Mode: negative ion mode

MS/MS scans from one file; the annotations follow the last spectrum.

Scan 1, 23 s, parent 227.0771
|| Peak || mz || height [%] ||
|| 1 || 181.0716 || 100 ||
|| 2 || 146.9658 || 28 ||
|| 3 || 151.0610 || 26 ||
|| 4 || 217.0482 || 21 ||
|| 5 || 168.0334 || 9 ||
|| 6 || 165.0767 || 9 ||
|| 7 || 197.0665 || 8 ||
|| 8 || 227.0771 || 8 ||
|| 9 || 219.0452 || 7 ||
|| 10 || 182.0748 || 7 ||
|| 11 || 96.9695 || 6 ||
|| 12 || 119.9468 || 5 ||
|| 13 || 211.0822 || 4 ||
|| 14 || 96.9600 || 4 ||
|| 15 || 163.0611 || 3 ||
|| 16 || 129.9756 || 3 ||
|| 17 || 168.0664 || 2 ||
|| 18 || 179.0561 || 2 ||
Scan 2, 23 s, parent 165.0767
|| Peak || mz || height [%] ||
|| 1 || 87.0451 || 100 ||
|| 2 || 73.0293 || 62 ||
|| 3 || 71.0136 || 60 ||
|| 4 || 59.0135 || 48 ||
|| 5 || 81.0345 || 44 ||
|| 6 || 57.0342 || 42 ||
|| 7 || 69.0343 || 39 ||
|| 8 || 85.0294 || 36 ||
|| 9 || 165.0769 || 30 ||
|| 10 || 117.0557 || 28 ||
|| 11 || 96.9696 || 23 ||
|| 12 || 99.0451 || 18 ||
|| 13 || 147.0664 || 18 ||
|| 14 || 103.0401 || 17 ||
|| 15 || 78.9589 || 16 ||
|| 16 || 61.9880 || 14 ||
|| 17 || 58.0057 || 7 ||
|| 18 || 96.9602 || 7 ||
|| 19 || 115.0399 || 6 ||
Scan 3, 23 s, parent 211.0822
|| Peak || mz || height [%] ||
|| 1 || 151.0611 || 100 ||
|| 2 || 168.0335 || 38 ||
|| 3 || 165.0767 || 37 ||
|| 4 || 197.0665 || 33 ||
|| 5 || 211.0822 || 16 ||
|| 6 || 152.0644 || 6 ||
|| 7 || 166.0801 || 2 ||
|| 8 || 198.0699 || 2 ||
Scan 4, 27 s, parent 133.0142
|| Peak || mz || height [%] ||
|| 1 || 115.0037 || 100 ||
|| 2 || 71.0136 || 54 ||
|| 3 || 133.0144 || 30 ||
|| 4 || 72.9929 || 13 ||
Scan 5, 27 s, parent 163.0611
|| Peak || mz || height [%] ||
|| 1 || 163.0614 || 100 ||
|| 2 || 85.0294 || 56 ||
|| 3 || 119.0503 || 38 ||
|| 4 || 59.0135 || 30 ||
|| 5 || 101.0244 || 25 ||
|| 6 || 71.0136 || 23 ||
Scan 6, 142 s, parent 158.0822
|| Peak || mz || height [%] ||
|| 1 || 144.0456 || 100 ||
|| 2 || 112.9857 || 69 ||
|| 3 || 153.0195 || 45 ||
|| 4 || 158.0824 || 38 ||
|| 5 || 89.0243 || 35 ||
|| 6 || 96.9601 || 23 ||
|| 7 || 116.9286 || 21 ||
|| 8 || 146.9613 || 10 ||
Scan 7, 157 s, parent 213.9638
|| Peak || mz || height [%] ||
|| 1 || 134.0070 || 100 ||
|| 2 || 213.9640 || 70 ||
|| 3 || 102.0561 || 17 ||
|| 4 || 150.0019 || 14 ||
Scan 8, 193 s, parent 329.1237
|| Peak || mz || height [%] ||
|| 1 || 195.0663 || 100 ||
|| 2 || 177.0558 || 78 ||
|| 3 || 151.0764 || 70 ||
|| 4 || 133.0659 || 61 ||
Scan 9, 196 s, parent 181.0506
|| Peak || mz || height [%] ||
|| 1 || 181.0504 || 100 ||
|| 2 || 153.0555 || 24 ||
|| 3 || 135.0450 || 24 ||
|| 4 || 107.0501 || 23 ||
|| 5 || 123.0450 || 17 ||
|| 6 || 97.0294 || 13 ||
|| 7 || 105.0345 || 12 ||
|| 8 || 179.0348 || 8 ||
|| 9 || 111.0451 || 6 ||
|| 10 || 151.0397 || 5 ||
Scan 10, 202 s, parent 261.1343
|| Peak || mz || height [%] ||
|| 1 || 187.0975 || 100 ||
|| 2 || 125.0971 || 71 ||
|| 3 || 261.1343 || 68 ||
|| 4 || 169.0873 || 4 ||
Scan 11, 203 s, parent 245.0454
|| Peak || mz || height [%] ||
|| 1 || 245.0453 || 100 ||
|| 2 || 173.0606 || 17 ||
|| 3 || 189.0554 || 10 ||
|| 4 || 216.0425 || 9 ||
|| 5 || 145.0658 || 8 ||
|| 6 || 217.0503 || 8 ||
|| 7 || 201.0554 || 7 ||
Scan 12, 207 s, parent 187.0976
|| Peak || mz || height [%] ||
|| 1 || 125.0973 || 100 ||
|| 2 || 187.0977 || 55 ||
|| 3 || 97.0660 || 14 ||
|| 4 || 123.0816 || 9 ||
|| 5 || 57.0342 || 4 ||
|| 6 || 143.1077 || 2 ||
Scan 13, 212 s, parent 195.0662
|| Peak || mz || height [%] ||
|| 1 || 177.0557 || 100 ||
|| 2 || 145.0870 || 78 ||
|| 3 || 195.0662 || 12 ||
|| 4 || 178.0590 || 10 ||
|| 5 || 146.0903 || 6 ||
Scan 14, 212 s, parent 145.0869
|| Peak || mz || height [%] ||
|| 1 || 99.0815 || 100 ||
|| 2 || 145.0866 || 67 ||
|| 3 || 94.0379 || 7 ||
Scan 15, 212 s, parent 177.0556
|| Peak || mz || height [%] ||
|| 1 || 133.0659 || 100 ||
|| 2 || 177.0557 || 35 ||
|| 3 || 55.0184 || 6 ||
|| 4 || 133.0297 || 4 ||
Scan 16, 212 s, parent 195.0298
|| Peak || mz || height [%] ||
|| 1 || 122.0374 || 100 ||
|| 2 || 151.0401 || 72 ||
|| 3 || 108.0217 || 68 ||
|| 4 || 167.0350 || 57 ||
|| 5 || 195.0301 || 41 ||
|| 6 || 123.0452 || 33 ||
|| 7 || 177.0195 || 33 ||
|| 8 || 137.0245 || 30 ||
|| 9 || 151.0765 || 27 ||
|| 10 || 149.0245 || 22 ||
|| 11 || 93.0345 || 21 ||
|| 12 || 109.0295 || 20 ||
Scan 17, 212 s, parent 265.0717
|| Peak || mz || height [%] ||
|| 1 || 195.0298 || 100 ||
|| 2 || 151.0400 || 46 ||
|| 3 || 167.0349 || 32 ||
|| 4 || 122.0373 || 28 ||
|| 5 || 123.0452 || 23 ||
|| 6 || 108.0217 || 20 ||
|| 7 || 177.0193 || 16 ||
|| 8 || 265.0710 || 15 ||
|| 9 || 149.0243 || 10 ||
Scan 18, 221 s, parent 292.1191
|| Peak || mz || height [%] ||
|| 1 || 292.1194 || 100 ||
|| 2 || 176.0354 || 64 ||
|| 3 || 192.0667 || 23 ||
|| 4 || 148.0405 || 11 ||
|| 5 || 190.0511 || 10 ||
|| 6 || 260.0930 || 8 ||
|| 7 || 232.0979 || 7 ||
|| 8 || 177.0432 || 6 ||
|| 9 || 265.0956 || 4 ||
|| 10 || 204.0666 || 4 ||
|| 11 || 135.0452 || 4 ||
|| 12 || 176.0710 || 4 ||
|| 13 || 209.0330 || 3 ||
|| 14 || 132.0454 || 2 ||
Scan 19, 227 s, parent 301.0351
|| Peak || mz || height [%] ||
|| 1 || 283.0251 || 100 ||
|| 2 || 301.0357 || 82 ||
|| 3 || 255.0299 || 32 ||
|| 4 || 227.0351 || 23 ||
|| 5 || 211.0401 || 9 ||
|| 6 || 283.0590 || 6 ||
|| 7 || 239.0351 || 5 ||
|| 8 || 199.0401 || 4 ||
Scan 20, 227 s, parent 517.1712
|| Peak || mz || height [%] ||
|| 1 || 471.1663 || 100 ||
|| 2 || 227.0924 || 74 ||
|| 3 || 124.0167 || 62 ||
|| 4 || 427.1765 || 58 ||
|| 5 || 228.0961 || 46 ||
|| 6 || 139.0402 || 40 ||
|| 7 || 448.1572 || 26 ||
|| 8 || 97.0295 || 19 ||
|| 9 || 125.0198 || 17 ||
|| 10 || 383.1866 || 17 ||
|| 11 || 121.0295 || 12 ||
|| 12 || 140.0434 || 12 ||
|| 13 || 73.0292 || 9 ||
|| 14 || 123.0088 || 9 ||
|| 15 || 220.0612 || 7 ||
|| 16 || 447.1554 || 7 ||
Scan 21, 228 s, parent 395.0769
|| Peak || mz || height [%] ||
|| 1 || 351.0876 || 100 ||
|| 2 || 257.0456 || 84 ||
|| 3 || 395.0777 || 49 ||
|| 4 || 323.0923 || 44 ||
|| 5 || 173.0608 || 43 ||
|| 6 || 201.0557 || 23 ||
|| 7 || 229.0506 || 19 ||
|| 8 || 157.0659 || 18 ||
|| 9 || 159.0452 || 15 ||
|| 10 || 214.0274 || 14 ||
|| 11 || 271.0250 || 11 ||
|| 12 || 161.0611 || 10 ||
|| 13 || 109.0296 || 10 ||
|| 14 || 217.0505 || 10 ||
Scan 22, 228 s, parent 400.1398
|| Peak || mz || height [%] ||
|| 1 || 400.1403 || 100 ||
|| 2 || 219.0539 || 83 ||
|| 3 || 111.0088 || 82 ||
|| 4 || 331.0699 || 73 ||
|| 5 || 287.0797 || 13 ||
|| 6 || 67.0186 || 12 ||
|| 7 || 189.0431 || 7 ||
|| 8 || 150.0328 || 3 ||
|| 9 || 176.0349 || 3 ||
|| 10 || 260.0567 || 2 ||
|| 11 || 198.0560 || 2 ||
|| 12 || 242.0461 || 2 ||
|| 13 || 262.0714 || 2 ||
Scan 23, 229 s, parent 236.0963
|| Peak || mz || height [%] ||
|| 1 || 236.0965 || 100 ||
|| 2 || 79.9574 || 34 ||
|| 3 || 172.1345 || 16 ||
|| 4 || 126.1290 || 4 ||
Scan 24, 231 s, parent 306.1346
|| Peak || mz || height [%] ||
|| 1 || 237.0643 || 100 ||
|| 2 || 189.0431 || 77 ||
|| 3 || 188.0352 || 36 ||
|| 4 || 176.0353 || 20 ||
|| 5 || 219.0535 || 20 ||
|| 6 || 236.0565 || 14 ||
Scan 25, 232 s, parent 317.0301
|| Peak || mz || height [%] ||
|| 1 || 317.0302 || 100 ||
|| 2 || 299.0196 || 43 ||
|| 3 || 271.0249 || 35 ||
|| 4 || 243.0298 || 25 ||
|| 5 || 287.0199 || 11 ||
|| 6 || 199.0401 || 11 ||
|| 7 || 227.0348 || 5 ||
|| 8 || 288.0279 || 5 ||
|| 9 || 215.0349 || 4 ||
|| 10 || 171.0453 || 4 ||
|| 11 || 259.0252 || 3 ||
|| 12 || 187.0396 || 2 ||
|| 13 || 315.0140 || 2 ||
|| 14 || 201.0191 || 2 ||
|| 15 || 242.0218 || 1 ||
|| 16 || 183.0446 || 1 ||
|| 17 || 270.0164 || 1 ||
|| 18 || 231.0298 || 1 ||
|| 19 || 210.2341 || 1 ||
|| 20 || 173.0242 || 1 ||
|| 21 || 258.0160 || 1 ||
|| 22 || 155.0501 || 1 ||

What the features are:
1 (227.0771): Ion formula C7H15O8-; adduct and structure open. Confidence 0.99.
Peak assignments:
  151.0610 C5H11O5- (C2H4O3 lost)
  165.0767 C6H13O5- (CH2O3 lost)
  181.0716 C6H13O6- (CH2O2 lost)
  197.0665 C6H13O7- (CH2O lost)
  227.0771 C7H15O8- precursor
2 (165.0767): Ion formula C6H13O5-; adduct and structure open. Confidence 1.00.
Peak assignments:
  57.0342 C3H5O-
  59.0135 C2H3O2-
  69.0343 C4H5O- (C2H8O4 lost)
  71.0136 C3H3O2- (C3H10O3 lost)
  73.0293 C3H5O2- (C3H8O3 lost)
  81.0345 C5H5O- (CH8O4 lost)
  85.0294 C4H5O2- (C2H8O3 lost)
  87.0451 C4H7O2- (C2H6O3 lost)
  99.0451 C5H7O2- (CH6O3 lost)
  103.0401 C4H7O3- (C2H6O2 lost)
  115.0399 C5H7O3- (CH6O2 lost)
  117.0557 C5H9O3- (CH4O2 lost)
  147.0664 C6H11O4- (H2O lost)
  165.0769 C6H13O5- precursor
3 (211.0822): Ion formula C7H15O7-; adduct and structure open. Confidence 0.99.
Peak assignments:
  151.0611 C5H11O5- (C2H4O2 lost)
  165.0767 C6H13O5- (CH2O2 lost)
  197.0665 C6H13O7- (CH2 lost)
  211.0822 C7H15O7- precursor
4 (133.0142): Ion formula C4H5O5-; adduct and structure open. Class: Hydroxy acids and derivatives.
Peak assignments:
  71.0136 C3H3O2- (CH2O3 lost)
  72.9929 C2HO3- (C2H4O2 lost)
  115.0037 C4H3O4- (H2O lost)
  133.0144 C4H5O5- precursor
5 (163.0611): Ion formula C6H11O5-; adduct and structure open. Confidence 1.00.
Peak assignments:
  59.0135 C2H3O2-
  71.0136 C3H3O2- (C3H8O3 lost)
  85.0294 C4H5O2- (C2H6O3 lost)
  101.0244 C4H5O3- (C2H6O2 lost)
  163.0614 C6H11O5- precursor
6 (158.0822): Unknown.
7 (213.9638): C7H4NO3S2-; most likely C7H5NO3S2 as [M-H]-. No structure assigned. Confidence 0.97.
Structure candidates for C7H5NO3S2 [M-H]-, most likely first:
  2-Benzothiazolesulfonic acid, O=S(=O)(O)c1nc2ccccc2s1 0.42
  not listed 0.58
Peak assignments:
  134.0070 C7H4NS- (SO3 lost)
  150.0019 C7H4NOS- (O2S lost)
  213.9640 C7H4NO3S2- precursor
8 (329.1237): Ion formula C15H21O8-; adduct and structure open.
Peak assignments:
  133.0659 C9H9O-
  151.0764 C9H11O2-
  177.0558 C10H9O3-
  195.0663 C10H11O4-
9 (181.0506): Ion formula C9H9O4-; adduct and structure open. Confidence 1.00.
Peak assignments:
  97.0294 C5H5O2- (C4H4O2 lost)
  105.0345 C7H5O- (C2H4O3 lost)
  107.0501 C7H7O- (C2H2O3 lost)
  111.0451 C6H7O2- (C3H2O2 lost)
  123.0450 C7H7O2- (C2H2O2 lost)
  135.0450 C8H7O2- (CH2O2 lost)
  151.0397 C8H7O3- (CH2O lost)
  153.0555 C8H9O3- (CO lost)
  181.0504 C9H9O4- precursor
10 (261.1343): Ion formula C12H21O6-; adduct and structure open.
Peak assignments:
  125.0971 C8H13O-
  169.0873 C9H13O3- (C3H8O3 lost)
  187.0975 C9H15O4- (C3H6O2 lost)
  261.1343 C12H21O6- precursor
11 (245.0454): Ion formula C13H9O5-; adduct and structure open. Confidence 0.99.
Peak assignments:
  145.0658 C10H9O- (C3O4 lost)
  173.0606 C11H9O2- (C2O3 lost)
  189.0554 C11H9O3- (C2O2 lost)
  201.0554 C12H9O3- (CO2 lost)
  216.0425 C12H8O4-•
  217.0503 C12H9O4- (CO lost)
  245.0453 C13H9O5- precursor
12 (187.0976): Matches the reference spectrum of Azelaic acid. Formula C9H16O4, ion [M-H]-, structure O=C(O)CCCCCCCC(=O)O. Shorthand FA 9:1;O2.
Peak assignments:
  57.0342 C3H5O-
  97.0660 C6H9O- (C3H6O3 lost)
  123.0816 C8H11O- (CH2O2 + H2O lost)
  125.0973 C8H13O- (CH2O3 lost)
  143.1077 C8H15O2- (CO2 lost)
  187.0977 C9H15O4- precursor
13 (195.0662): Ion formula C10H11O4-; adduct and structure open. May be an in-source fragment.
Peak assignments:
  177.0557 C10H9O3- (H2O lost)
  195.0662 C10H11O4- precursor
14 (145.0869): Ion formula C7H13O3-; adduct and structure open.
Peak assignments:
  99.0815 C6H11O- (CH2O2 lost)
  145.0866 C7H13O3- precursor
15 (177.0556): C10H9O3-; most likely C10H10O3 as [M-H]-. No structure assigned. Confidence 0.99.
Structure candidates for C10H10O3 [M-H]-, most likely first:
  2-Methoxycinnamic acid, COc1ccccc1C=CC(=O)O 0.18
  not listed 0.82
Peak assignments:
  55.0184 C3H3O-
  133.0297 C8H5O2- (C2H4O lost)
  133.0659 C9H9O- (CO2 lost)
  177.0557 C10H9O3- precursor
16 (195.0298): Ion formula C9H7O5-; adduct and structure open. Confidence 1.00. May be an in-source fragment of 17.
Peak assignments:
  93.0345 C6H5O-
  108.0217 C6H4O2-•
  109.0295 C6H5O2- (C3H2O3 lost)
  122.0374 C7H6O2-•
  123.0452 C7H7O2- (C2O3 lost)
  137.0245 C7H5O3- (C2H2O2 lost)
  149.0245 C8H5O3- (CH2O2 lost)
  151.0401 C8H7O3- (CO2 lost)
  167.0350 C8H7O4- (CO lost)
  177.0195 C9H5O4- (H2O lost)
  195.0301 C9H7O5- precursor
17 (265.0717): C13H13O6-; most likely C13H14O6 as [M-H]-. No structure assigned.
Peak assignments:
  108.0217 C6H4O2-•
  122.0373 C7H6O2-•
  123.0452 C7H7O2-
  149.0243 C8H5O3-
  151.0400 C8H7O3-
  167.0349 C8H7O4- (C5H6O2 lost)
  177.0193 C9H5O4- (C4H8O2 lost)
  195.0298 C9H7O5- (C4H6O lost)
  265.0710 C13H13O6- precursor
18 (292.1191): Ion formula C15H18NO5-; adduct and structure open. Confidence 1.00.
Peak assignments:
  135.0452 C8H7O2-
  148.0405 C8H6NO2-
  176.0354 C9H6NO3-
  176.0710 C10H10NO2-
  190.0511 C10H8NO3-
  192.0667 C10H10NO3-
  204.0666 C11H10NO3- (C4H8O2 lost)
  232.0979 C13H14NO3- (C2H4O2 lost)
  260.0930 C14H14NO4- (CH4O lost)
  292.1194 C15H18NO5- precursor
19 (301.0351): Ion formula C15H9O7-; adduct and structure open. Confidence 1.00.
Peak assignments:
  211.0401 C13H7O3- (C2H2O4 lost)
  227.0351 C13H7O4- (C2H2O3 lost)
  301.0357 C15H9O7- precursor
20 (517.1712): Ion formula C26H29O11-; adduct and structure open.
Peak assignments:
  73.0292 C3H5O2-
  97.0295 C5H5O2-
  121.0295 C7H5O2-
  124.0167 C6H4O3-•
  139.0402 C7H7O3-
  227.0924 C11H15O5-
  383.1866 C23H27O5-
  427.1765 C24H27O7- (C2H2O4 lost)
  471.1663 C25H27O9- (CH2O2 lost)
21 (395.0769): C21H15O8-; most likely C21H16O8 as [M-H]-. No structure assigned. Confidence 0.93.
Structure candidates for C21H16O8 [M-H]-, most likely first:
  CC1=CC(=O)C2(O)C(=O)C3=C(O)C(=O)C4=C(Oc5c(O)cc(C)cc5O4)C3(C)C12 0.32
  CC1=CC(=O)C2(O)C(=O)C3=C(O)C(=O)C4=C(Oc5cc(C)cc(O)c5O4)C3(C)C12 0.17
  not listed 0.51
Peak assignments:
  109.0296 C6H5O2-
  157.0659 C11H9O-
  159.0452 C10H7O2-
  161.0611 C10H9O2-
  173.0608 C11H9O2-
  201.0557 C12H9O3-
  217.0505 C12H9O4-
  229.0506 C13H9O4-
  257.0456 C14H9O5-
  323.0923 C19H15O5- (C2O3 lost)
  351.0876 C20H15O6- (CO2 lost)
  395.0777 C21H15O8- precursor
22 (400.1398): Tentative composition C21H22NO7-.
Peak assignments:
  67.0186 C4H3O-
  111.0088 C5H3O3-
  219.0539 C11H9NO4-•
  287.0797 C15H13NO5-•
  331.0699 C16H13NO7-•
  400.1403 C21H22NO7- precursor
23 (236.0963): C9H18NO4S-; most likely C9H19NO4S as [M-H]-. No structure assigned.
Structure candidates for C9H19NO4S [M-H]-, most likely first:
  (dibutylamino)-oxomethanesulfonic acid, CCCCN(CCCC)C(=O)S(=O)(=O)O 0.11
  not listed 0.89
Peak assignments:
  126.1290 C8H16N-
  172.1345 C9H18NO2- (O2S lost)
  236.0965 C9H18NO4S- precursor
24 (306.1346): C16H20NO5-; most likely C16H21NO5 as [M-H]-. No structure assigned. Confidence 0.74.
Structure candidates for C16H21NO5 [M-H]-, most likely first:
  Foliosidine, COc1cc(=O)n(C)c2c(OCC(O)C(C)(C)O)cccc12 0.11
  not listed 0.89
Peak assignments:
  176.0353 C9H6NO3-
  188.0352 C10H6NO3-
  189.0431 C10H7NO3-•
  219.0535 C11H9NO4-•
  236.0565 C11H10NO5- (C5H10 lost)
  237.0643 C11H11NO5-•
25 (317.0301): Ion formula C15H9O8-; adduct and structure open. Confidence 1.00.
Peak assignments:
  171.0453 C11H7O2-
  187.0396 C11H7O3-
  199.0401 C12H7O3-
  215.0349 C12H7O4-
  227.0348 C13H7O4- (C2H2O4 lost)
  243.0298 C13H7O5- (C2H2O3 lost)
  259.0252 C13H7O6- (C2H2O2 lost)
  288.0279 C14H8O7-•
  317.0302 C15H9O8- precursor
